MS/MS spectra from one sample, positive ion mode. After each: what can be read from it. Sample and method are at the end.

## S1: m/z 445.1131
269.081:100[C16H13O4+] 270.084:21 285.076:13[C16H13O5+] 85.028:9[C4H5O2+] 271.085:3 97.029:1 390.822:1 323.149:1 297.694:1 353.161:1
Best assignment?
Likely formula C22H20O10 ([M+H]+, ion C22H21O10+). Likely class: Flavonoids. Estimated probability 0.96. Retention 3.6 min.

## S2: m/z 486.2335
177.091:100[C11H13O2+] 275.164:86[C17H23O3+] 257.154:33[C17H21O2+] 137.060:22[C8H9O2+] 141.019:22[C6H5O4+] 276.168:18 163.075:13[C10H11O2+] 189.091:12[C12H13O2+] 178.095:12 247.169:11[C16H23O2+] 149.060:11[C9H9O2+] 161.060:11[C10H9O2+] 293.175:10[C17H25O4+] 258.157:7 201.092:7[C13H13O2+] 277.071:5 85.028:5[C4H5O2+] 191.107:5[C12H15O2+] 113.023:5[C5H5O3+] 203.071:4[C12H11O3+] 233.081:4[C13H13O4+] 175.076:4[C11H11O2+] 139.112:4 95.086:4 159.029:3 95.013:3 81.070:3 91.890:3
What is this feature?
Likely formula C23H32O10 ([M+NH4]+, ion C23H36NO10+). Estimated probability 0.98. Retention 3.6 min.

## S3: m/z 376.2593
376.260:100[C21H34N3O3+ precursor] 302.187:14[C17H24N3O2+ (C4H10O lost)] 57.070:11[C4H9+] 293.186:7[C16H25N2O3+ (C5H9N lost)] 209.129:6[C11H17N2O2+] 292.202:5[C16H26N3O2+ (C5H8O lost)] 303.190:3 275.176:2[C16H23N2O2+] 218.129:2[C12H16N3O+] 358.249:1[C21H32N3O2+ (H2O lost)] 126.055:1[C6H8NO2+] 294.190:1 293.205:1 276.179:1 219.113:1[C12H15N2O2+] 210.112:1[C11H16NO3+] 125.071:1[C6H9N2O+] 90.977:1
Which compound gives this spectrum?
Ion formula C21H34N3O3+; adduct and structure open. Likely class: Benzene and substituted derivatives. Estimated probability 0.93. Retention 4.6 min.

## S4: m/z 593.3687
271.206:100[C19H27O+] 253.195:47[C19H25+] 272.209:25 413.306:23[C27H41O3+] 355.263:19[C24H35O2+] 121.101:17[C9H13+] 431.316:16[C27H43O4+] 157.101:16[C12H13+] 91.890:12 109.101:10[C8H13+] 432.319:10 113.060:10[C6H9O2+] 147.117:9[C11H15+] 107.086:9[C8H11+] 159.117:8[C12H15+] 278.832:8 288.893:7 175.112:7[C12H15O+] 85.065:7[C5H9O+] 91.888:7 97.028:7[C5H5O2+] 469.812:7 118.140:7 447.525:6 454.474:6 472.524:6 317.259:6 97.101:6[C7H13+]
What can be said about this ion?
Likely formula C33H52O9 ([M+H]+, ion C33H53O9+). Likely class: Steroids and steroid derivatives. Estimated probability 0.93. Retention 3.5 min.

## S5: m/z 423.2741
405.264:100[C24H37O5+ (H2O lost)] 95.086:42[C7H11+] 93.070:34[C7H9+] 341.248:33[C23H33O2+ (CH6O4 lost)] 406.267:26 145.101:22[C11H13+] 109.101:21[C8H13+] 147.117:21[C11H15+] 107.086:20[C8H11+] 121.101:20[C9H13+] 133.102:19[C10H13+] 351.232:17[C24H31O2+ (H8O4 lost)] 135.117:16[C10H15+] 81.070:16[C6H9+] 159.117:16[C12H15+] 161.133:15[C12H17+] 323.238:15[C23H31O+] 203.179:14[C15H23+] 149.133:14[C11H17+] 105.070:13[C8H9+] 67.055:11[C5H7+] 175.148:11[C13H19+] 423.274:10[C24H39O6+ precursor] 119.086:10[C9H11+] 185.133:9[C14H17+] 369.243:9[C24H33O3+ (3 H2O lost)] 201.164:9[C15H21+] 123.117:8[C9H15+]
Best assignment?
Likely formula C24H38O6 ([M+H]+, ion C24H39O6+). Estimated probability 0.94. Retention 4.2 min.

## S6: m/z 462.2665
126.022:100[C2H8NO3S+] 337.252:47[C24H33O+] 319.242:31[C24H31+] 227.143:28[C16H19O+] 209.133:25[C16H17+] 462.267:24[C26H40NO4S+ precursor] 121.101:22[C9H13+] 119.086:21[C9H11+] 107.086:21[C8H11+] 213.164:19[C16H21+] 105.070:19[C8H9+] 159.117:19[C12H15+] 133.102:18[C10H13+] 211.149:17[C16H19+] 95.086:16[C7H11+] 157.101:16[C12H13+] 208.064:16[C7H14NO4S+] 109.101:16[C8H13+] 225.163:15[C17H21+] 81.070:14[C6H9+] 93.070:14[C7H9+] 131.086:14[C10H11+] 183.117:14[C14H15+] 227.180:13[C17H23+] 175.148:13[C13H19+] 199.149:13[C15H19+] 145.101:12[C11H13+] 123.081:12
Which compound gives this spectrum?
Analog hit: (((7a,12b)-7,12-dihydroxy-24-oxocholan-24-yl)amino)ethanesulfonic acid | CC(CCC(=O)NCCS(=O)(=O)O)C1CCC2C3C(O)CC4CCCCC4(C)C3CC(O)C12C | [M+H-2H2O]+ | delta -2.0157 | -H2. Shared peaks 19, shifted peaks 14. Ion formula C26H40NO4S+. The formula is firmer than the structure. Retention 3.3 min.

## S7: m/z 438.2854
85.029:100[C4H5O2+] 438.285:48[C24H40NO6+ precursor] 277.180:40[C17H25O3+] 123.044:36[C7H7O2+] 60.081:25[C3H10N+] 109.111:9 144.102:9[C7H14NO2+] 216.059:8 348.017:7 436.477:7 118.021:7 364.175:7 61.895:7 119.086:6[C9H11+]
Identity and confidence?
Fragments are those of a acylcarnitine. Mass fits CAR 17:4;O2, C24H39NO6, as [M+H]+. Retention 3.7 min.

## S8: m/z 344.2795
308.259:100[C19H34NO2+ (2 H2O lost)] 82.065:56[C5H8N+] 309.262:34 81.070:29[C6H9+] 93.070:28[C7H9+] 94.065:26[C6H8N+] 57.070:24[C4H9+] 290.248:22[C19H32NO+ (3 H2O lost)] 107.086:22[C8H11+] 60.045:21[C2H6NO+] 181.159:19[C12H21O+] 112.076:18[C6H10NO+] 119.086:18[C9H11+] 91.889:18 181.050:18 91.054:17[C7H7+] 131.086:17[C10H11+] 97.101:17[C7H13+] 109.065:16[C7H9O+] 55.055:16[C4H7+] 95.086:15[C7H11+] 110.060:15[C6H8NO+] 86.097:14[C5H12N+] 136.113:14[C9H14N+] 83.086:13[C6H11+] 69.070:13[C5H9+] 95.049:11[C6H7O+] 186.113:10[C9H16NO3+]
Which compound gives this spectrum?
Ion formula C19H38NO4+; adduct and structure open. Estimated probability 0.98. Retention 3.4 min.

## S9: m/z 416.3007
85.029:100[C4H5O2+] 416.300:54[C22H42NO6+ precursor] 129.055:32[C6H9O3+] 111.044:22[C6H7O2+] 60.081:20[C3H10N+] 201.113:18[C10H17O4+] 273.206:16[C15H29O4+] 81.070:16[C6H9+] 230.121:15 147.066:15[C6H11O4+] 101.060:13[C5H9O2+] 135.117:12[C10H15+] 255.196:11[C15H27O3+] 121.102:11[C9H13+] 144.102:10[C7H14NO2+] 71.086:10[C5H11+] 67.055:9[C5H7+] 95.086:8[C7H11+] 377.791:8 102.111:8 105.071:7[C8H9+] 93.070:7[C7H9+] 57.070:7[C4H9+] 88.039:7[C3H6NO2+] 186.989:7
Identity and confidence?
Level 3: CAR 15:1;O2 | C22H41NO6 | [M+H]+. Retention 4.0 min.

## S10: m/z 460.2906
130.050:100[C5H8NO3+] 148.061:87[C5H10NO4+] 84.045:52[C4H6NO+] 102.055:20[C4H8NO2+] 277.217:15[C18H29O2+] 299.056:9 285.076:8 126.022:7 81.070:6[C6H9+] 131.054:6 125.096:6[C8H13O+] 91.888:6 431.474:5 155.107:5[C9H15O2+] 145.102:4[C11H13+] 121.101:4[C9H13+] 359.158:4 295.226:4[C18H31O3+] 180.984:4 91.891:4 107.086:4 188.171:4 225.891:4 161.133:4 68.942:4 152.946:4 372.829:4 336.138:4
Annotation?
Likely formula C23H41NO8 ([M+H]+, ion C23H42NO8+). Likely class: Carboxylic acids and derivatives. Estimated probability 0.91. Retention 3.5 min.

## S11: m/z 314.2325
85.029:100[C4H5O2+] 314.233:35[C17H32NO4+ precursor] 60.081:10[C3H10N+] 255.159:8[C14H23O4+ (C3H9N lost)] 86.032:6 135.117:5[C10H15+] 91.888:3 107.086:3 95.086:3 257.166:3 269.991:2 163.076:2 169.132:2 153.128:2 172.197:2 144.102:2 256.254:2 67.027:2 51.966:2 51.928:2 59.960:2 55.946:2
Annotation?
Lipid: CAR 10:1 (C17H31NO4, [M+H]+). Retention 3.8 min.

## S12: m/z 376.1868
120.081:100[C8H10N+] 211.108:46[C10H15N2O3+] 166.087:29[C9H12NO2+] 141.103:20[C7H13N2O+] 169.097:18[C8H13N2O2+] 212.111:7 85.040:5[C3H5N2O+] 86.097:5[C5H12N+] 301.118:4[C16H17N2O4+ (C3H9NO lost)] 91.890:4 113.035:4 121.084:4 116.071:3 249.762:3 84.081:3 270.287:3 149.060:3 214.766:3 95.086:3 223.099:3 113.123:2 97.065:2 54.902:2 92.062:2
What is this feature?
Likely formula C19H25N3O5 ([M+H]+, ion C19H26N3O5+). Likely class: Carboxylic acids and derivatives. Estimated probability 0.96. Retention 3.2 min.
Structure candidates for C19H25N3O5 [M+H]+, most likely first: CC(C)CC1NC(=O)C(CC(=O)NC(Cc2ccccc2)C(=O)O)NC1=O (in silico): 0.22; other: 0.78

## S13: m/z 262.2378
262.238:100[C14H32NO3+ precursor] 214.217:40[C13H28NO+ (CH4O2 lost)] 90.977:12 80.948:10 122.082:10[C4H12NO3+] 88.076:8[C4H10NO+] 74.060:8[C3H8NO+] 215.220:6 56.050:4[C3H6N+] 109.102:4[C8H13+] 217.885:4 57.071:4[C4H9+] 121.031:3 119.897:3 60.025:3
Identity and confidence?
Ion formula C14H32NO3+; adduct and structure open. Likely class: Organonitrogen compounds. Estimated probability 0.94. Retention 3.8 min.
Structure candidates for C14H32NO3 [M]+, most likely first: CCCCCCCCCC[N+](O)(CCO)CCO (in silico): 0.15; other: 0.85

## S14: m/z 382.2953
85.029:100[C4H5O2+] 382.295:90[C22H40NO4+ precursor] 69.070:63[C5H9+] 60.081:32[C3H10N+] 123.117:22[C9H15+] 109.101:21[C8H13+] 97.101:9[C7H13+] 86.032:7 203.180:7[C15H23+] 83.086:6[C6H11+] 55.055:6[C4H7+] 144.102:6[C7H14NO2+] 139.112:5 121.101:5[C9H13+] 64.978:5 95.086:5[C7H11+] 81.070:4[C6H9+] 67.055:4[C5H7+] 153.128:4 90.977:4 161.133:4[C12H17+] 313.823:3 147.117:3[C11H15+] 171.066:3 111.117:3[C8H15+] 117.152:3 93.070:3 110.105:3
What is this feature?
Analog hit: CAR 18:2 | [M+H]+ | delta -42.0470 | -C3H6. (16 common, 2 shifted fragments) Formula C22H39NO4, [M+H]+. Most simply C3H6 fewer (shorter chain), position undetermined. The scaffold is a hypothesis. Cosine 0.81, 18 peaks. Retention 4.5 min.

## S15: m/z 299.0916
195.029:100[C9H7O5+] 89.060:20 196.033:13 299.092:11[C17H15O5+ precursor] 133.086:9 283.175:7 81.070:7[C6H9+] 271.011:6 177.112:6 87.044:6[C4H7O2+] 256.251:5 211.024:5 250.755:5 91.890:5 71.086:5 66.051:4 117.040:4 60.973:4 53.894:4 73.056:4 52.039:4
Annotation?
Likely formula C17H14O5 ([M+H]+, ion C17H15O5+). Estimated probability 0.90. Retention 4.4 min.
Structure candidates for C17H14O5 [M+H]+, most likely first: Lawinal, Cc1c(O)c(C=O)c2c(c1O)C(=O)CC(c1ccccc1)O2: 0.04; O=Cc1c(O)c(C=O)c2c(c1O)CCC(c1ccccc1)O2: 0.04; 8-formyl7-hydroxy-5-methoxyflavanone, COc1cc(O)c(C=O)c2c1C(=O)CC(c1ccccc1)O2: 0.03; other: 0.89

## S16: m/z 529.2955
209.133:100 126.022:28[C2H8NO3S+] 351.232:19 333.221:16 210.136:14 119.086:10[C9H11+] 315.211:9 476.246:9[C26H38NO5S+ (2 H2O + NH3 lost)] 227.143:8[C16H19O+] 334.225:7 199.149:6[C15H19+] 352.235:5 477.250:4 91.890:4 159.116:4 494.257:4 275.180:4 369.242:3 81.070:3 225.127:3 97.065:3 91.888:3 70.065:3 85.029:3 169.101:3 86.096:3 107.085:3 208.064:3
Which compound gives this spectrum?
Likely formula C26H41NO7S ([M+NH4]+, ion C26H45N2O7S+). Likely class: Steroids and steroid derivatives. Estimated probability 0.94. Retention 3.3 min.

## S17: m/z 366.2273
267.174:100[C19H23O+ (CH9NO4 lost)] 331.191:32[C20H27O4+ (H2O + NH3 lost)] 211.112:23 285.185:22[C19H25O2+ (CH7NO3 lost)] 268.178:22 313.180:17[C20H25O3+ (2 H2O + NH3 lost)] 209.133:10 332.194:10 249.164:6[C19H21+] 287.055:5 81.070:4[C6H9+] 286.189:4 95.085:4[C7H11+] 187.112:4 212.116:4 126.022:4 173.096:4 295.170:4 211.149:4 314.183:3 279.147:3 199.112:3 109.065:2 197.097:2 277.159:2 93.070:2 161.096:2 137.096:2
Which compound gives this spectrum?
Likely formula C20H28O5 ([M+NH4]+, ion C20H32NO5+). Likely class: Prenol lipids. Estimated probability 0.94. Retention 3.4 min.

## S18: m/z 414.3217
85.029:100[C4H5O2+] 118.086:49[C5H12NO2+] 414.321:41[C23H44NO5+ precursor] 60.081:17[C3H10N+] 109.101:9[C8H13+] 81.070:9[C6H9+] 111.044:7[C6H7O2+] 69.070:6[C5H9+] 91.888:5 90.977:5 241.839:5 122.931:5 335.856:5 147.066:5[C6H11O4+] 359.701:4 83.086:4[C6H11+] 91.890:4 55.055:4[C4H7+] 129.055:4[C6H9O3+] 119.119:4 121.101:4[C9H13+] 113.847:4 170.825:4 92.036:4 63.041:3
Which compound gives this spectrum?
acylcarnitine; CAR 16:1;O; C23H43NO5; [M+H]+. Retention 4.0 min.

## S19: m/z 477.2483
255.211:100[C19H27+] 301.216:71[C20H29O2+] 256.214:22 302.220:20 147.117:19[C11H15+] 109.101:18[C8H13+] 193.123:14[C12H17O2+] 133.102:12[C10H13+] 85.029:12[C4H5O2+] 173.133:11[C13H17+] 91.889:10 283.206:9[C20H27O+] 301.108:9[C17H17O5+] 199.148:8[C15H19+] 159.117:8[C12H15+] 95.086:7[C7H11+] 80.948:6 123.117:6[C9H15+] 227.143:6[C16H19O+] 157.101:5[C12H13+] 113.024:5[C5H5O3+] 135.117:5[C10H15+] 425.100:5 372.818:5 170.901:5 136.001:5 69.070:4[C5H9+] 161.133:4[C12H17+]
Which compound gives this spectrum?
Ion formula C26H37O8+; adduct and structure open. Estimated probability 0.96. Retention 4.0 min.

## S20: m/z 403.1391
227.107:100[C15H15O2+] 228.110:18 149.060:9[C9H9O2+] 117.070:7[C9H9+] 91.054:6[C7H7+] 85.029:5[C4H5O2+] 131.034:4 292.109:4 251.106:3 129.070:3 109.101:3 143.086:2 341.081:2 113.024:2 122.027:2 80.948:2 95.085:2 280.343:2 282.171:2 121.065:2 99.864:2 66.022:2
What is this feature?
Likely formula C21H22O8 ([M+H]+, ion C21H23O8+). Estimated probability 0.94. Retention 3.9 min.
Structure candidates for C21H22O8 [M+H]+, most likely first: COc1cc(C=Cc2ccccc2)cc(OC2OC(C(=O)O)C(O)C(O)C2O)c1 (in silico): 0.14; other: 0.86

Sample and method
Species: Mus musculus
Instrument: Q Exactive
Material: feces
Treatment: mono-colonized with Paraprevotella xylaniphila
Dataset: Mono-Colonized GF Reporter Mice
Keywords: Germ-free, Mouse
MassIVE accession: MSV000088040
